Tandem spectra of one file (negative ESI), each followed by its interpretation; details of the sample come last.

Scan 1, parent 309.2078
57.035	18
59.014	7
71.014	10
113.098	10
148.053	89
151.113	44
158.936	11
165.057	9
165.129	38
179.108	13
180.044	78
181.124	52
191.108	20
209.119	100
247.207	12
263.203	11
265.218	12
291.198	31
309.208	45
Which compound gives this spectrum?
Composition C18H29O4-; not identified further. Confidence 0.99. Retention time: 8.4 min. Collision energy 40.
Assigned peaks: m/z 57.035 C3H5O- | m/z 59.014 C2H3O2- | m/z 71.014 C3H3O2- | m/z 113.098 C7H13O- | m/z 151.113 C10H15O- | m/z 165.057 C9H9O3- | m/z 165.129 C11H17O- | m/z 179.108 C11H15O2- | m/z 181.124 C11H17O2- | m/z 191.108 C12H15O2- | m/z 209.119 C12H17O3- | m/z 247.207 C17H27O- (CH2O3 lost) | m/z 263.203 C17H27O2- (CH2O2 lost) | m/z 265.218 C17H29O2- (CO2 lost) | m/z 291.198 C18H27O3- (H2O lost) | m/z 309.208 C18H29O4- (precursor)

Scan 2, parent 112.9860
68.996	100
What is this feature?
Likely formula C2HF3O2 ([M-H]-, ion C2F3O2-). Confidence 0.98. Retention time: 8.7 min. Collision energy 40.
Candidates for C2HF3O2 [M-H]-, with the chance of each: 0.50 Trifluoroacetic acid, O=C(O)C(F)(F)F | 0.13 2,2-difluoro-2-hydroxyacetyl fluoride, O=C(F)C(O)(F)F | 0.03 fluoro 2,2-difluoroacetate, O=C(OF)C(F)F | 0.34 none of these
Assigned peaks: m/z 68.996 CF3- (CO2 lost)

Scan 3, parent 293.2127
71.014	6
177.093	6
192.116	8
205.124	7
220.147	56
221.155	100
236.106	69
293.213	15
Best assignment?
Likely formula C18H30O3 ([M-H]-, ion C18H29O3-). Confidence 0.97. Retention time: 8.7 min. Collision energy 40.
Assigned peaks: m/z 71.014 C3H3O2- | m/z 177.093 C11H13O2- | m/z 205.124 C13H17O2- (C5H12O lost) | m/z 221.155 C14H21O2- (C4H8O lost) | m/z 293.213 C18H29O3- (precursor)

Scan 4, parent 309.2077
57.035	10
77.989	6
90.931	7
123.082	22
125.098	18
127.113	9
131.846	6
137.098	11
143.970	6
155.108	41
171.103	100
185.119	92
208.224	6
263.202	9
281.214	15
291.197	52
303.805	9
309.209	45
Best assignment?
Composition C18H29O4-; not identified further. Confidence 1.00. Retention time: 8.5 min. Collision energy 40.
Assigned peaks: m/z 57.035 C3H5O- | m/z 123.082 C8H11O- | m/z 125.098 C8H13O- | m/z 127.113 C8H15O- | m/z 137.098 C9H13O- | m/z 155.108 C9H15O2- | m/z 171.103 C9H15O3- | m/z 185.119 C10H17O3- | m/z 263.202 C17H27O2- (CH2O2 lost) | m/z 281.214 C17H29O3- (CO lost) | m/z 291.197 C18H27O3- (H2O lost) | m/z 309.209 C18H29O4- (precursor)

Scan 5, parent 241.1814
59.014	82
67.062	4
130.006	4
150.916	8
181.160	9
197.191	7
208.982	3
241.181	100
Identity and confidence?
Composition C14H25O3-; not identified further. Confidence 1.00. Retention time: 8.7 min. Collision energy 40.
Assigned peaks: m/z 59.014 C2H3O2- | m/z 181.160 C12H21O- (C2H4O2 lost) | m/z 197.191 C13H25O- (CO2 lost) | m/z 241.181 C14H25O3- (precursor)

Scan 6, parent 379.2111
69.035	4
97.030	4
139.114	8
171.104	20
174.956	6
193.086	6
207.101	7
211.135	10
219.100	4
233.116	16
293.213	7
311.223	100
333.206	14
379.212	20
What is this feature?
Composition C19H32NaO6-; not identified further. Another ion of the same compound would help confirm this. Confidence 0.90. Retention time: 8.3 min. Collision energy 40.
Assigned peaks: m/z 69.035 C4H5O- | m/z 97.030 C5H5O2- | m/z 139.114 C9H15O- | m/z 171.104 C9H15O3- | m/z 193.086 C9H14NaO3- | m/z 207.101 C10H16NaO3- | m/z 211.135 C12H19O3- | m/z 219.100 C11H16NaO3- | m/z 233.116 C12H18NaO3- | m/z 333.206 C18H30NaO4- (CH2O2 lost) | m/z 379.212 C19H32NaO6- (precursor)

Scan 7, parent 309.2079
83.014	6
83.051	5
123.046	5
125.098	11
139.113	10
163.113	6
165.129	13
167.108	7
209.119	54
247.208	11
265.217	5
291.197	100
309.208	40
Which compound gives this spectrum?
Composition C18H29O4-; not identified further. Likely class: Fatty Acyls. Confidence 1.00. Retention time: 8.3 min. Collision energy 40.
Assigned peaks: m/z 83.014 C4H3O2- | m/z 83.051 C5H7O- | m/z 123.046 C7H7O2- | m/z 125.098 C8H13O- | m/z 139.113 C9H15O- | m/z 163.113 C11H15O- | m/z 165.129 C11H17O- | m/z 167.108 C10H15O2- | m/z 209.119 C12H17O3- | m/z 247.208 C17H27O- (CH2O3 lost) | m/z 265.217 C17H29O2- (CO2 lost) | m/z 291.197 C18H27O3- (H2O lost) | m/z 309.208 C18H29O4- (precursor)

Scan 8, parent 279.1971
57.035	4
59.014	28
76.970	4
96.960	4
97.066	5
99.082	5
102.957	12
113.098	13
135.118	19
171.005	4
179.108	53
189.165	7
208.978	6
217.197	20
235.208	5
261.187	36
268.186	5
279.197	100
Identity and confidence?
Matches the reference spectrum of FA 17:3;O: C17H28O3, ion [M-H]-. The places of the oxygens and of any double bond are not determined. Compound class: fatty acid. Retention time: 8.5 min. Collision energy 40.
Assigned peaks: m/z 59.014 C2H3O2- | m/z 113.098 C7H13O- | m/z 135.118 C10H15- | m/z 179.108 C11H15O2- | m/z 189.165 C14H21- (C3H6O3 lost) | m/z 217.197 C16H25- (CH2O3 lost) | m/z 235.208 C16H27O- (CO2 lost) | m/z 261.187 C17H25O2- (H2O lost) | m/z 279.197 C17H27O3- (precursor)

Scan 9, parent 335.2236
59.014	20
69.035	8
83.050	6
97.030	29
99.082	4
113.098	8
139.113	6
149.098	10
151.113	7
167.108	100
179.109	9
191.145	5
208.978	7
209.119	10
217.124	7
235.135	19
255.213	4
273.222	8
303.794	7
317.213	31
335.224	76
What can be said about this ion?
Composition C20H31O4-; not identified further. Likely class: Fatty Acyls. Confidence 1.00. Retention time: 8.4 min. Collision energy 40.
Assigned peaks: m/z 59.014 C2H3O2- | m/z 69.035 C4H5O- | m/z 83.050 C5H7O- | m/z 97.030 C5H5O2- | m/z 99.082 C6H11O- | m/z 113.098 C7H13O- | m/z 139.113 C9H15O- | m/z 149.098 C10H13O- | m/z 151.113 C10H15O- | m/z 167.108 C10H15O2- | m/z 179.109 C11H15O2- | m/z 191.145 C13H19O- | m/z 209.119 C12H17O3- | m/z 217.124 C14H17O2- | m/z 235.135 C14H19O3- | m/z 255.213 C19H27- (CH4O4 lost) | m/z 273.222 C19H29O- (CH2O3 lost) | m/z 317.213 C20H29O3- (H2O lost) | m/z 335.224 C20H31O4- (precursor)

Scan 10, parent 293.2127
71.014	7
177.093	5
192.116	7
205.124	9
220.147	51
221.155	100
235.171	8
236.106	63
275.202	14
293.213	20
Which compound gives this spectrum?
Likely formula C18H30O3 ([M-H]-, ion C18H29O3-). Confidence 0.97. Retention time: 8.6 min. Collision energy 40.
Assigned peaks: m/z 71.014 C3H3O2- | m/z 177.093 C11H13O2- | m/z 205.124 C13H17O2- (C5H12O lost) | m/z 221.155 C14H21O2- (C4H8O lost) | m/z 235.171 C15H23O2- (C3H6O lost) | m/z 275.202 C18H27O2- (H2O lost) | m/z 293.213 C18H29O3- (precursor)

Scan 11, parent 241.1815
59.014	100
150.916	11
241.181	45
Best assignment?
Likely formula C14H26O3 ([M-H]-, ion C14H25O3-). Confidence 0.99. Retention time: 8.6 min. Collision energy 40.
Assigned peaks: m/z 59.014 C2H3O2- | m/z 241.181 C14H25O3- (precursor)

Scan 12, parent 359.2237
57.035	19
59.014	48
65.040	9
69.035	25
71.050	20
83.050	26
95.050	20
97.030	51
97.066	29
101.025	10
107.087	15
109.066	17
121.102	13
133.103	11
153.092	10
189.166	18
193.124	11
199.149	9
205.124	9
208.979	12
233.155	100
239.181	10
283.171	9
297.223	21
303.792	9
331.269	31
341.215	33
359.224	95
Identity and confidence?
Composition C22H31O4-; not identified further. Confidence 1.00. Retention time: 8.4 min. Collision energy 40.
Assigned peaks: m/z 57.035 C3H5O- | m/z 59.014 C2H3O2- | m/z 65.040 C5H5- | m/z 69.035 C4H5O- | m/z 71.050 C4H7O- | m/z 83.050 C5H7O- | m/z 95.050 C6H7O- | m/z 97.030 C5H5O2- | m/z 97.066 C6H9O- | m/z 101.025 C4H5O3- | m/z 107.087 C8H11- | m/z 109.066 C7H9O- | m/z 121.102 C9H13- | m/z 133.103 C10H13- | m/z 153.092 C9H13O2- | m/z 189.166 C14H21- | m/z 193.124 C12H17O2- | m/z 199.149 C15H19- | m/z 205.124 C13H17O2- | m/z 233.155 C15H21O2- | m/z 239.181 C18H23- | m/z 283.171 C19H23O2- (C3H8O2 lost) | m/z 297.223 C21H29O- (CH2O3 lost) | m/z 341.215 C22H29O3- (H2O lost) | m/z 359.224 C22H31O4- (precursor)

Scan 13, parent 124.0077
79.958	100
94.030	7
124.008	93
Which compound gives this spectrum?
Taurine, NCCS(=O)(=O)O; C2H7NO3S, [M-H]-. No standard was run. Confidence 0.95. Retention time: 8.8 min. Collision energy 40.
Candidates for C2H7NO3S [M-H]-, with the chance of each: 0.95 Taurine, NCCS(=O)(=O)O | 0.05 none of these

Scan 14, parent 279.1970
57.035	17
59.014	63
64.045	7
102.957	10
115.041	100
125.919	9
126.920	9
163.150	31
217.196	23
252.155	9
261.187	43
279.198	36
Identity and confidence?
Composition C17H27O3-; not identified further. Confidence 0.99. Retention time: 8.7 min. Collision energy 40.
Assigned peaks: m/z 57.035 C3H5O- | m/z 59.014 C2H3O2- | m/z 115.041 C5H7O3- | m/z 163.150 C12H19- | m/z 217.196 C16H25- (CH2O3 lost) | m/z 261.187 C17H25O2- (H2O lost) | m/z 279.198 C17H27O3- (precursor)

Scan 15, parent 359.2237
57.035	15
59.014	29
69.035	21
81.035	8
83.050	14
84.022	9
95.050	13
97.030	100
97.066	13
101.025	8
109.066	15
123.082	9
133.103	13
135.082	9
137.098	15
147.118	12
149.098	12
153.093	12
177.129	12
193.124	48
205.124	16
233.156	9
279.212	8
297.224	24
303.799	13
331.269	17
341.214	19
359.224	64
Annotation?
Composition C22H31O4-; not identified further. Confidence 1.00. Retention time: 8.4 min. Collision energy 40.
Assigned peaks: m/z 57.035 C3H5O- | m/z 59.014 C2H3O2- | m/z 69.035 C4H5O- | m/z 81.035 C5H5O- | m/z 83.050 C5H7O- | m/z 95.050 C6H7O- | m/z 97.030 C5H5O2- | m/z 97.066 C6H9O- | m/z 101.025 C4H5O3- | m/z 109.066 C7H9O- | m/z 123.082 C8H11O- | m/z 133.103 C10H13- | m/z 135.082 C9H11O- | m/z 137.098 C9H13O- | m/z 147.118 C11H15- | m/z 149.098 C10H13O- | m/z 153.093 C9H13O2- | m/z 177.129 C12H17O- | m/z 193.124 C12H17O2- | m/z 205.124 C13H17O2- | m/z 233.156 C15H21O2- | m/z 279.212 C21H27- (CH4O4 lost) | m/z 297.224 C21H29O- (CH2O3 lost) | m/z 341.214 C22H29O3- (H2O lost) | m/z 359.224 C22H31O4- (precursor)

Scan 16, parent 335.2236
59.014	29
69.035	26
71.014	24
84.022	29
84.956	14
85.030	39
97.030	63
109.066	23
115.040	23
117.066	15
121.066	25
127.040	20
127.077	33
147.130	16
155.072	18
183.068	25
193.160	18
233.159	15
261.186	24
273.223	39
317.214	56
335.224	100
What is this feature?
Composition C20H31O4-; not identified further. Likely class: Fatty Acyls. Confidence 1.00. Retention time: 8.6 min. Collision energy 40.
Assigned peaks: m/z 59.014 C2H3O2- | m/z 69.035 C4H5O- | m/z 71.014 C3H3O2- | m/z 85.030 C4H5O2- | m/z 97.030 C5H5O2- | m/z 109.066 C7H9O- | m/z 115.040 C5H7O3- | m/z 121.066 C8H9O- | m/z 127.040 C6H7O3- | m/z 127.077 C7H11O2- | m/z 155.072 C8H11O3- | m/z 183.068 C9H11O4- | m/z 193.160 C13H21O- | m/z 261.186 C17H25O2- (C3H6O2 lost) | m/z 273.223 C19H29O- (CH2O3 lost) | m/z 317.214 C20H29O3- (H2O lost) | m/z 335.224 C20H31O4- (precursor)

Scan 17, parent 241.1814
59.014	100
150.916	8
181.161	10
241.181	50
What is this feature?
Composition C14H25O3-; not identified further. Confidence 1.00. Retention time: 8.7 min. Collision energy 40.
Assigned peaks: m/z 59.014 C2H3O2- | m/z 181.161 C12H21O- (C2H4O2 lost) | m/z 241.181 C14H25O3- (precursor)

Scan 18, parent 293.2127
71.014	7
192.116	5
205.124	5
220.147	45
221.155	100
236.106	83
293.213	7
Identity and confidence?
Likely formula C18H30O3 ([M-H]-, ion C18H29O3-). Confidence 0.97. Retention time: 8.8 min. Collision energy 40.
Assigned peaks: m/z 71.014 C3H3O2- | m/z 205.124 C13H17O2- (C5H12O lost) | m/z 221.155 C14H21O2- (C4H8O lost) | m/z 293.213 C18H29O3- (precursor)

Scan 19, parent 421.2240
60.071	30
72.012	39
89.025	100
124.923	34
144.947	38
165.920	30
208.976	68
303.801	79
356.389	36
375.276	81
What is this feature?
Unassigned. Retention time: 8.6 min. Collision energy 40.

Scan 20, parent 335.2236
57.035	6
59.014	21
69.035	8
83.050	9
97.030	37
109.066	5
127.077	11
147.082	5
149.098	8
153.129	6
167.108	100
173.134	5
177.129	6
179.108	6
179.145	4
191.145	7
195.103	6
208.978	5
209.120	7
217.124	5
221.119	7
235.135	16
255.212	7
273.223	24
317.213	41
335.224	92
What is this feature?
Composition C20H31O4-; not identified further. Likely class: Fatty Acyls. Confidence 1.00. Retention time: 8.4 min. Collision energy 40.
Assigned peaks: m/z 57.035 C3H5O- | m/z 59.014 C2H3O2- | m/z 69.035 C4H5O- | m/z 83.050 C5H7O- | m/z 97.030 C5H5O2- | m/z 109.066 C7H9O- | m/z 127.077 C7H11O2- | m/z 147.082 C10H11O- | m/z 149.098 C10H13O- | m/z 153.129 C10H17O- | m/z 167.108 C10H15O2- | m/z 173.134 C13H17- | m/z 177.129 C12H17O- | m/z 179.108 C11H15O2- | m/z 179.145 C12H19O- | m/z 191.145 C13H19O- | m/z 195.103 C11H15O3- | m/z 209.120 C12H17O3- | m/z 217.124 C14H17O2- | m/z 221.119 C13H17O3- | m/z 235.135 C14H19O3- | m/z 255.212 C19H27- (CH4O4 lost) | m/z 273.223 C19H29O- (CH2O3 lost) | m/z 317.213 C20H29O3- (H2O lost) | m/z 335.224 C20H31O4- (precursor)

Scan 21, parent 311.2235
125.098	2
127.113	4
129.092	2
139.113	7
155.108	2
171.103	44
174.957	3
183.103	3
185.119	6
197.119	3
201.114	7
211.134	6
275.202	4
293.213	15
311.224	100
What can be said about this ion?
Composition C18H31O4-; not identified further. Confidence 1.00. Retention time: 8.4 min. Collision energy 40.
Assigned peaks: m/z 125.098 C8H13O- | m/z 127.113 C8H15O- | m/z 129.092 C7H13O2- | m/z 139.113 C9H15O- | m/z 155.108 C9H15O2- | m/z 171.103 C9H15O3- | m/z 183.103 C10H15O3- | m/z 185.119 C10H17O3- | m/z 197.119 C11H17O3- | m/z 201.114 C10H17O4- | m/z 211.134 C12H19O3- | m/z 275.202 C18H27O2- (2 H2O lost) | m/z 293.213 C18H29O3- (H2O lost) | m/z 311.224 C18H31O4- (precursor)

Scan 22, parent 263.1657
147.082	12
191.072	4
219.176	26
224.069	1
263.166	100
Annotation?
Likely formula C16H24O3 ([M-H]-, ion C16H23O3-). Likely class: Benzene and substituted derivatives. Confidence 0.99. Retention time: 8.5 min. Collision energy 40.
Candidates for C16H24O3 [M-H]-, with the chance of each: 0.13 Cc1cc(C(C)(C)CC(C)(C)C)cc(C(=O)O)c1O | 0.87 none of these
Assigned peaks: m/z 147.082 C10H11O- | m/z 191.072 C11H11O3- (C5H12 lost) | m/z 219.176 C15H23O- (CO2 lost) | m/z 263.166 C16H23O3- (precursor)

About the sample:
Sample origin: Homo sapiens
Acquired on: Thermo Q Exactive HF-X Orbitrap
This injection: method: reversed phase C18, negative mode; treatment: beta-glucan plus physiologic carbon sources; material: monocytes (cultured cells); sample source: Cultured cells; chromatography: Reversed phase; ACQUITY UPLC BEH C18 (100 x 2.1mm,1.7um)
Project: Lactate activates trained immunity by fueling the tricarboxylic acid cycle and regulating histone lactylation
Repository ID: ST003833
